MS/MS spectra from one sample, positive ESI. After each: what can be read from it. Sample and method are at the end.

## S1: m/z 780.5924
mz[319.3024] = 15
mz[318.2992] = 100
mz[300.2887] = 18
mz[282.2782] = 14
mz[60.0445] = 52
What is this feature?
No confident match or formula. RT = 5.9 min

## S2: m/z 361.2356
mz[325.2148] = 27 <C22H29O2+>
mz[311.1993] = 53 <C21H27O2+>
mz[293.1887] = 24 <C21H25O+>
mz[283.2047] = 31 <C20H27O+>
mz[189.1633] = 62 <C14H21+>
mz[187.1476] = 27 <C14H19+>
mz[147.1165] = 24 <C11H15+>
mz[145.1008] = 24 <C11H13+>
mz[135.1165] = 28 <C10H15+>
mz[123.0437] = 27 <C7H7O2+>
mz[121.1009] = 30
mz[111.0437] = 30 <C6H7O2+>
mz[109.1009] = 100 <C8H13+>
mz[95.0853] = 25 <C7H11+>
Annotation?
Composition C22H33O4+; not identified further. Likely class: Prenol lipids. RT = 5.9 min

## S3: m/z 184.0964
mz[184.0963] = 100 <precursor>
mz[167.0698] = 23 <C9H11O3+>
mz[166.0856] = 10 <C9H12NO2+>
mz[157.0855] = 6 <C8H13O3+>
mz[142.0859] = 4 <C7H12NO2+>
mz[142.0494] = 4 <C6H8NO3+>
mz[141.0542] = 7 <C7H9O3+>
mz[139.0750] = 40 <C8H11O2+>
mz[125.0594] = 29 <C7H9O2+>
mz[121.1009] = 3
mz[121.0645] = 4 <C8H9O+>
mz[97.0646] = 5 <C6H9O+>
mz[93.0696] = 3 <C7H9+>
mz[81.0697] = 4 <C6H9+>
Annotation?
Likely formula C9H13NO3 ([M+H]+, ion C9H14NO3+). RT = 5.9 min.
Structure candidates for C9H13NO3 [M+H]+, most likely first: 3-Aipta, CC(=O)C1=C(O)C(C(C)C)NC1=O (0.15); something else (0.85)

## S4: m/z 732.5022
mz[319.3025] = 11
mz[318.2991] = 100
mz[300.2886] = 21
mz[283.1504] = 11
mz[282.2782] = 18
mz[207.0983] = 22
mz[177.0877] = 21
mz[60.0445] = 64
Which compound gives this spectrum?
No confident match or formula. RT = 5.9 min

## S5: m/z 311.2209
mz[294.2136] = 10
mz[293.2104] = 93 <C18H29O3+>
mz[275.1999] = 24 <C18H27O2+>
mz[165.1270] = 57 <C11H17O+>
mz[137.0594] = 100 <C8H9O2+>
mz[109.0645] = 56 <C7H9O+>
mz[107.0853] = 9 <C8H11+>
mz[95.0853] = 11 <C7H11+>
mz[95.0489] = 18 <C6H7O+>
mz[83.0853] = 14 <C6H11+>
mz[81.0697] = 27 <C6H9+>
mz[81.0333] = 15 <C5H5O+>
mz[79.0540] = 10 <C6H7+>
mz[67.0542] = 10 <C5H7+>
Best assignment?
Composition C18H31O4+; not identified further. RT = 6.0 min

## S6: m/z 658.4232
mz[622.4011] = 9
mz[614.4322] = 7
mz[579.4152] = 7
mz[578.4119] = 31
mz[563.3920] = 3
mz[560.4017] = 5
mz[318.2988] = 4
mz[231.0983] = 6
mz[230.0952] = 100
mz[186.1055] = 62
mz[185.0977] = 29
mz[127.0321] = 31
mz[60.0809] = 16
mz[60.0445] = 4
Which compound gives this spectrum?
No confident match or formula. RT = 6.0 min

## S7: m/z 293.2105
mz[293.2105] = 57 <precursor>
mz[275.1999] = 22 <C18H27O2+>
mz[165.1270] = 49 <C11H17O+>
mz[147.1165] = 8 <C11H15+>
mz[137.0594] = 100 <C8H9O2+>
mz[109.0646] = 67 <C7H9O+>
mz[107.0853] = 9 <C8H11+>
mz[95.0489] = 19 <C6H7O+>
mz[93.0697] = 6 <C7H9+>
mz[83.0853] = 14 <C6H11+>
mz[81.0697] = 17 <C6H9+>
mz[81.0333] = 16 <C5H5O+>
mz[79.0541] = 10 <C6H7+>
mz[67.0542] = 7 <C5H7+>
Annotation?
Composition C18H29O3+; not identified further. RT = 6.0 min

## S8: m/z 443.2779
mz[443.2777] = 8 <precursor>
mz[426.2709] = 5
mz[425.2675] = 30 <C27H37O4+>
mz[367.2257] = 19 <C24H31O3+>
mz[284.1720] = 11
mz[283.1686] = 100 <C19H23O2+>
mz[265.1581] = 4 <C19H21O+>
mz[189.0907] = 7 <C12H13O2+>
mz[137.0595] = 3
mz[113.0594] = 14 <C6H9O2+>
mz[95.0853] = 5 <C7H11+>
mz[95.0489] = 6 <C6H7O+>
mz[85.0646] = 13 <C5H9O+>
mz[67.0542] = 5 <C5H7+>
Best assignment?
Composition C27H39O5+; not identified further. RT = 6.0 min

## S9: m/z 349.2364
mz[349.2354] = 84 <precursor>
mz[331.2254] = 100 <C21H31O3+>
mz[313.2152] = 47 <C21H29O2+>
mz[141.0543] = 40
mz[135.1165] = 49 <C10H15+>
mz[123.0437] = 34
mz[121.1009] = 48
mz[109.1009] = 88 <C8H13+>
mz[107.0853] = 39 <C8H11+>
mz[95.0853] = 56 <C7H11+>
mz[93.0697] = 37 <C7H9+>
mz[81.0697] = 57 <C6H9+>
mz[69.0698] = 42 <C5H9+>
mz[57.0336] = 40
Annotation?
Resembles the [M+H-2H2O]+ spectrum of FA 18:2;O3 (m/z 293.2111); the precursor differs by +C3H4O. That gives C21H33O4+. The link is tentative. RT = 6.0 min

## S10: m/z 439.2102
mz[439.2102] = 100 <precursor>
mz[395.1782] = 3
mz[367.2256] = 10 <C24H31O3+>
mz[351.1944] = 4 <C23H27O3+>
mz[203.1061] = 3 <C13H15O2+>
mz[174.0671] = 12 <C11H10O2+•>
mz[173.0593] = 7 <C11H9O2+>
mz[163.1113] = 12 <C11H15O+>
mz[145.0645] = 4 <C10H9O+>
mz[121.1009] = 3
mz[121.0645] = 6 <C8H9O+>
mz[107.0489] = 13 <C7H7O+>
mz[93.0697] = 3 <C7H9+>
mz[69.0698] = 32 <C5H9+>
What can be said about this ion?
Likely formula C26H30O6 ([M+H]+, ion C26H31O6+). RT = 6.0 min.
Structure candidates for C26H30O6 [M+H]+, most likely first: CCC(C)C=CC=CC=CC(=O)C=C(O)C1=C2CC3=C(COC(C)C3)C(=O)C2(C)OC1=O (in silico) (0.10); something else (0.90)

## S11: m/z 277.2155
mz[277.2155] = 100 <precursor>
mz[149.1321] = 29 <C11H17+>
mz[147.1165] = 13 <C11H15+>
mz[135.1165] = 46 <C10H15+>
mz[133.1008] = 16
mz[121.1009] = 46
mz[109.1009] = 19 <C8H13+>
mz[107.0853] = 42 <C8H11+>
mz[95.0853] = 32 <C7H11+>
mz[93.0697] = 60 <C7H9+>
mz[81.0697] = 39 <C6H9+>
mz[79.0541] = 31 <C6H7+>
mz[69.0698] = 16 <C5H9+>
mz[67.0542] = 25 <C5H7+>
What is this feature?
Composition C18H29O2+; not identified further. RT = 6.0 min

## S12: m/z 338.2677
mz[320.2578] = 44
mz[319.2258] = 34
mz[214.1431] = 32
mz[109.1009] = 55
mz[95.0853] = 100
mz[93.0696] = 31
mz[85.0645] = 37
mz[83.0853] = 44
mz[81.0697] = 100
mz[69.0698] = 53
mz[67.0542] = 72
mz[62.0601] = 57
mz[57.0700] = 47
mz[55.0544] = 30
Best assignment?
No annotation. RT = 6.0 min

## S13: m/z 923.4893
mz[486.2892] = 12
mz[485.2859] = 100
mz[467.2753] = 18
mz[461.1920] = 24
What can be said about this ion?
No annotation. RT = 6.0 min

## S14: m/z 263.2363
mz[263.2362] = 100 <precursor>
mz[245.2257] = 51 <C18H29+>
mz[165.1633] = 15 <C12H21+>
mz[161.1320] = 16 <C12H17+>
mz[133.1008] = 18
mz[123.1164] = 29 <C9H15+>
mz[121.1008] = 22
mz[109.1009] = 56 <C8H13+>
mz[107.0852] = 15 <C8H11+>
mz[95.0853] = 82 <C7H11+>
mz[93.0696] = 16 <C7H9+>
mz[83.0852] = 17 <C6H11+>
mz[81.0697] = 81 <C6H9+>
mz[67.0542] = 49 <C5H7+>
Which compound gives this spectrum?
Composition C18H31O+; not identified further. Likely class: Fatty Acyls. RT = 6.0 min

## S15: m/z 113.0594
mz[113.0594] = 100 <precursor>
mz[96.0805] = 7
mz[96.0078] = 5
mz[95.0856] = 2
mz[95.0487] = 2
mz[79.0540] = 4
mz[71.0491] = 2
mz[70.0650] = 3
mz[70.0286] = 8
mz[69.0698] = 3 <C5H9+>
mz[69.0334] = 64 <C4H5O+>
mz[67.0542] = 3 <C5H7+>
What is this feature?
Composition C6H9O2+; not identified further. RT = 6.0 min.
Structure candidates for C6H10O3 [M+H-H2O]+, most likely first: (Hydroxyethyl)methacrylate, C=C(C)C(=O)OCCO (0.39); something else (0.61)

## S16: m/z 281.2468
mz[263.2361] = 27 <C18H31O+>
mz[245.2257] = 35 <C18H29+>
mz[147.1164] = 26 <C11H15+>
mz[133.1009] = 29
mz[111.1165] = 37 <C8H15+>
mz[109.1009] = 42 <C8H13+>
mz[107.0852] = 24 <C8H11+>
mz[97.1009] = 81 <C7H13+>
mz[95.0853] = 60 <C7H11+>
mz[83.0853] = 90 <C6H11+>
mz[81.0697] = 56 <C6H9+>
mz[69.0698] = 100 <C5H9+>
mz[57.0700] = 34 <C4H9+>
mz[55.0544] = 32 <C4H7+>
Which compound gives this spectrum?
Composition C18H33O2+; not identified further. Likely class: Fatty Acyls. RT = 6.1 min

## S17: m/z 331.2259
mz[331.2259] = 46 <precursor>
mz[313.2154] = 45 <C21H29O2+>
mz[295.2039] = 28
mz[191.1789] = 39 <C14H23+>
mz[189.1634] = 24 <C14H21+>
mz[141.0543] = 40 <C7H9O3+>
mz[135.1165] = 38 <C10H15+>
mz[123.0437] = 40 <C7H7O2+>
mz[121.1009] = 32
mz[109.1009] = 100 <C8H13+>
mz[107.0853] = 24 <C8H11+>
mz[95.0853] = 33 <C7H11+>
mz[95.0489] = 41 <C6H7O+>
mz[81.0697] = 28 <C6H9+>
Annotation?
Likely formula C21H30O3 ([M+H]+, ion C21H31O3+). Likely class: Prenol lipids. RT = 6.1 min

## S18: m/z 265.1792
mz[201.1632] = 71 <C15H21+>
mz[159.1163] = 31 <C12H15+>
mz[145.1008] = 29 <C11H13+>
mz[131.0852] = 51 <C10H11+>
mz[121.1009] = 44
mz[119.0852] = 100 <C9H11+>
mz[109.1009] = 31 <C8H13+>
mz[95.0853] = 63 <C7H11+>
mz[93.0697] = 66 <C7H9+>
mz[91.0540] = 32 <C7H7+>
mz[81.0697] = 52 <C6H9+>
mz[79.0540] = 31 <C6H7+>
mz[69.0698] = 30 <C5H9+>
mz[67.0542] = 42 <C5H7+>
What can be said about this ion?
Composition C16H25O3+; not identified further. RT = 6.1 min

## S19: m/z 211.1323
mz[211.1318] = 38 <precursor>
mz[193.1219] = 80 <C12H17O2+>
mz[175.1113] = 31 <C12H15O+>
mz[170.0809] = 26
mz[157.1008] = 23 <C12H13+>
mz[147.1164] = 23 <C11H15+>
mz[119.0853] = 20 <C9H11+>
mz[111.0802] = 21 <C7H11O+>
mz[95.0489] = 39 <C6H7O+>
mz[83.0853] = 47 <C6H11+>
mz[83.0489] = 30 <C5H7O+>
mz[81.0697] = 25 <C6H9+>
mz[81.0333] = 100 <C5H5O+>
mz[57.0700] = 52 <C4H9+>
Which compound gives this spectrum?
Composition C12H19O3+; not identified further. RT = 6.1 min.
Structure candidates for C12H18O3 [M+H]+, most likely first: 2-furan-octanoic acid, O=C(O)CCCCCCCc1ccco1 (0.13); something else (0.87)

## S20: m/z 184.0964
mz[184.0963] = 100 <precursor>
mz[167.0698] = 23 <C9H11O3+>
mz[166.0857] = 11 <C9H12NO2+>
mz[157.0856] = 5 <C8H13O3+>
mz[142.0860] = 4 <C7H12NO2+>
mz[142.0492] = 4 <C6H8NO3+>
mz[141.0542] = 6 <C7H9O3+>
mz[139.0750] = 38 <C8H11O2+>
mz[125.0594] = 28 <C7H9O2+>
mz[124.0754] = 3 <C7H10NO+>
mz[121.1009] = 3
mz[121.0645] = 4 <C8H9O+>
mz[97.0646] = 4 <C6H9O+>
mz[81.0697] = 3 <C6H9+>
Identity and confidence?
Likely formula C9H13NO3 ([M+H]+, ion C9H14NO3+). RT = 6.1 min.
Structure candidates for C9H13NO3 [M+H]+, most likely first: 3-Aipta, CC(=O)C1=C(O)C(C(C)C)NC1=O (0.15); something else (0.85)

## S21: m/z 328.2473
mz[293.2110] = 40 <C18H29O3+>
mz[275.2000] = 21 <C18H27O2+>
mz[177.1268] = 11 <C12H17O+>
mz[125.0958] = 90 <C8H13O+>
mz[109.1010] = 16 <C8H13+>
mz[97.1010] = 11 <C7H13+>
mz[95.0853] = 16 <C7H11+>
mz[93.0696] = 11 <C7H9+>
mz[81.0697] = 20 <C6H9+>
mz[74.0599] = 100
mz[69.0698] = 12 <C5H9+>
mz[67.0542] = 13 <C5H7+>
mz[55.0544] = 16 <C4H7+>
mz[55.0180] = 25 <C3H3O+>
Which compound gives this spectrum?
Composition C18H34NO4+; not identified further. RT = 6.1 min

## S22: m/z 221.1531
mz[221.1519] = 28 <precursor>
mz[203.1062] = 25
mz[185.0957] = 14
mz[161.1321] = 29 <C12H17+>
mz[141.0543] = 16
mz[137.0594] = 100 <C8H9O2+>
mz[111.0438] = 48 <C6H7O2+>
mz[109.0646] = 43 <C7H9O+>
mz[95.0853] = 13 <C7H11+>
mz[95.0489] = 15 <C6H7O+>
mz[93.0697] = 15 <C7H9+>
mz[85.0282] = 14 <C4H5O2+>
mz[81.0697] = 58 <C6H9+>
mz[67.0542] = 15 <C5H7+>
What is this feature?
Composition C14H21O2+; not identified further. RT = 6.1 min

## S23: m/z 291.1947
mz[291.1947] = 35 <precursor>
mz[273.1842] = 13 <C18H25O2+>
mz[165.0905] = 11 <C10H13O2+>
mz[163.1113] = 47 <C11H15O+>
mz[145.1008] = 17 <C11H13+>
mz[137.0594] = 100 <C8H9O2+>
mz[135.1165] = 20 <C10H15+>
mz[121.1009] = 41
mz[109.0645] = 90 <C7H9O+>
mz[107.0853] = 21 <C8H11+>
mz[93.0697] = 49 <C7H9+>
mz[83.0489] = 18 <C5H7O+>
mz[81.0697] = 21 <C6H9+>
mz[79.0540] = 39 <C6H7+>
What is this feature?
Composition C18H27O3+; not identified further. RT = 6.2 min

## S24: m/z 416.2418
mz[416.2413] = 23 <precursor>
mz[398.2298] = 15
mz[271.2050] = 27 <C19H27O+>
mz[253.1945] = 14 <C19H25+>
mz[188.0549] = 22 <C7H10NO5+>
mz[173.1320] = 15 <C13H17+>
mz[170.0444] = 10 <C7H8NO4+>
mz[159.1164] = 8 <C12H15+>
mz[157.1008] = 11 <C12H13+>
mz[152.0339] = 11 <C7H6NO3+>
mz[120.0886] = 18
mz[119.0853] = 100 <C9H11+>
mz[102.0547] = 9 <C4H8NO2+>
mz[58.0653] = 18 <C3H8N+>
Annotation?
Likely formula C24H33NO5 ([M+H]+, ion C24H34NO5+). RT = 6.2 min

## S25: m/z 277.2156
mz[277.2155] = 100 <precursor>
mz[149.1321] = 35 <C11H17+>
mz[135.1165] = 87 <C10H15+>
mz[133.1009] = 16
mz[121.1009] = 54
mz[119.0852] = 10 <C9H11+>
mz[109.1010] = 17 <C8H13+>
mz[107.0853] = 48 <C8H11+>
mz[95.0853] = 24 <C7H11+>
mz[93.0697] = 71 <C7H9+>
mz[81.0697] = 28 <C6H9+>
mz[79.0541] = 35 <C6H7+>
mz[69.0698] = 13 <C5H9+>
mz[67.0542] = 20 <C5H7+>
Annotation?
Composition C18H29O2+; not identified further. Possibly formed in the source. RT = 6.2 min

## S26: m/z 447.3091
mz[447.3115] = 50 <precursor>
mz[429.3004] = 59 <C27H41O4+>
mz[411.2892] = 32 <C27H39O3+>
mz[411.2173] = 27
mz[299.2360] = 20 <C21H31O+>
mz[269.1894] = 100 <C19H25O+>
mz[251.1787] = 18
mz[201.1633] = 83 <C15H21+>
mz[173.0807] = 20 <C8H13O4+>
mz[137.0594] = 96 <C8H9O2+>
mz[113.0594] = 67 <C6H9O2+>
mz[109.0646] = 52 <C7H9O+>
mz[85.0646] = 67 <C5H9O+>
mz[81.0697] = 25 <C6H9+>
What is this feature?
Composition C27H43O5+; not identified further. RT = 6.2 min

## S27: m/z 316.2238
mz[316.2238] = 100 <precursor>
mz[109.1009] = 1 <C8H13+>
mz[106.0860] = 26 <C4H12NO2+>
mz[95.0854] = 2 <C7H11+>
mz[88.0755] = 12 <C4H10NO+>
mz[85.1010] = 3 <C6H13+>
mz[83.0853] = 2 <C6H11+>
mz[81.0697] = 2 <C6H9+>
mz[72.0443] = 12 <C3H6NO+>
mz[71.0854] = 6 <C5H11+>
mz[70.0650] = 4 <C4H8N+>
mz[69.0698] = 2 <C5H9+>
mz[60.0445] = 5 <C2H6NO+>
mz[57.0701] = 7 <C4H9+>
Identity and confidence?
Composition C18H31NNaO2+; not identified further. Another ion of the same compound would help confirm this. RT = 6.2 min

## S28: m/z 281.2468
mz[245.2256] = 37 <C18H29+>
mz[133.1008] = 35
mz[111.1165] = 36 <C8H15+>
mz[109.1009] = 60 <C8H13+>
mz[107.0853] = 36 <C8H11+>
mz[97.1010] = 86 <C7H13+>
mz[95.0853] = 91 <C7H11+>
mz[83.0853] = 100 <C6H11+>
mz[81.0697] = 88 <C6H9+>
mz[71.0854] = 36 <C5H11+>
mz[69.0698] = 99 <C5H9+>
mz[67.0542] = 48 <C5H7+>
mz[57.0700] = 49 <C4H9+>
mz[55.0544] = 41 <C4H7+>
Annotation?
Composition C18H33O2+; not identified further. Likely class: Fatty Acyls. RT = 6.2 min

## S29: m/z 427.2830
mz[409.1997] = 24
mz[381.2048] = 22
mz[367.2619] = 95 <C25H35O2+>
mz[349.2514] = 85 <C25H33O+>
mz[213.1268] = 32 <C15H17O+>
mz[209.1319] = 27 <C16H17+>
mz[199.1476] = 35 <C15H19+>
mz[167.0851] = 22 <C13H11+>
mz[137.0594] = 100 <C8H9O2+>
mz[129.0695] = 52 <C10H9+>
mz[109.0645] = 79 <C7H9O+>
mz[107.0853] = 23 <C8H11+>
mz[95.0853] = 28 <C7H11+>
mz[81.0697] = 56 <C6H9+>
Best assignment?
Composition C27H39O4+; not identified further. RT = 6.2 min

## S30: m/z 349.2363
mz[331.2257] = 71 <C21H31O3+>
mz[313.2154] = 69 <C21H29O2+>
mz[295.2049] = 49 <C21H27O+>
mz[191.1791] = 43 <C14H23+>
mz[189.1633] = 50 <C14H21+>
mz[141.0543] = 54 <C7H9O3+>
mz[135.1165] = 41 <C10H15+>
mz[123.0438] = 45 <C7H7O2+>
mz[121.1009] = 36
mz[109.1010] = 100 <C8H13+>
mz[107.0853] = 32 <C8H11+>
mz[95.0854] = 37 <C7H11+>
mz[95.0490] = 48 <C6H7O+>
mz[81.0697] = 27 <C6H9+>
What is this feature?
Likely formula C21H32O4 ([M+H]+, ion C21H33O4+). Likely class: Prenol lipids. RT = 6.3 min

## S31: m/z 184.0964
mz[184.0963] = 100 <precursor>
mz[167.0699] = 24 <C9H11O3+>
mz[166.0857] = 10 <C9H12NO2+>
mz[157.0855] = 6 <C8H13O3+>
mz[142.0860] = 4 <C7H12NO2+>
mz[142.0492] = 4 <C6H8NO3+>
mz[141.0541] = 5 <C7H9O3+>
mz[139.0750] = 40 <C8H11O2+>
mz[125.0594] = 30 <C7H9O2+>
mz[121.1008] = 3
mz[121.0645] = 4 <C8H9O+>
mz[97.0646] = 4 <C6H9O+>
mz[81.0697] = 4 <C6H9+>
mz[72.0807] = 3 <C4H10N+>
Identity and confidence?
Likely formula C9H13NO3 ([M+H]+, ion C9H14NO3+). RT = 6.3 min.
Structure candidates for C9H13NO3 [M+H]+, most likely first: 3-Aipta, CC(=O)C1=C(O)C(C(C)C)NC1=O (0.15); something else (0.85)

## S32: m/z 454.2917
mz[314.2764] = 12
mz[313.2729] = 100 <C19H37O3+>
mz[176.1261] = 14
mz[175.1226] = 94
mz[123.1166] = 8 <C9H15+>
mz[109.1010] = 13 <C8H13+>
mz[95.0853] = 28 <C7H11+>
mz[85.1010] = 10 <C6H13+>
mz[83.0853] = 8 <C6H11+>
mz[81.0697] = 27 <C6H9+>
mz[71.0854] = 13 <C5H11+>
mz[69.0698] = 12 <C5H9+>
mz[67.0542] = 16 <C5H7+>
mz[57.0701] = 18 <C4H9+>
What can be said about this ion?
[M+H]+ of LPE 16:0, C21H44NO7P (rule-based lipid annotation). Branching and the place of the chain on the backbone are not determined. RT = 6.3 min

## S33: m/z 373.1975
mz[373.1974] = 100 <precursor>
mz[314.1800] = 12
mz[313.1765] = 99 <C18H26NaO3+>
mz[291.1948] = 6 <C18H27O3+>
mz[244.1065] = 3
mz[163.1114] = 5 <C11H15O+>
mz[150.0648] = 3
mz[137.0594] = 11 <C8H9O2+>
mz[109.0646] = 6 <C7H9O+>
What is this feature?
Likely formula C20H30O5 ([M+Na]+, ion C20H30NaO5+). RT = 6.3 min

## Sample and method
Organism: Alternaria
Instrument: Q Exactive
Method: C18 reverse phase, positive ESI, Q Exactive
Extract: ethyl acetate
Material: fungal culture extract
Time: 3 weeks
Title: Chemical and Genetic Fungal Diversity
Keywords: LCMS, ALTERNARIA
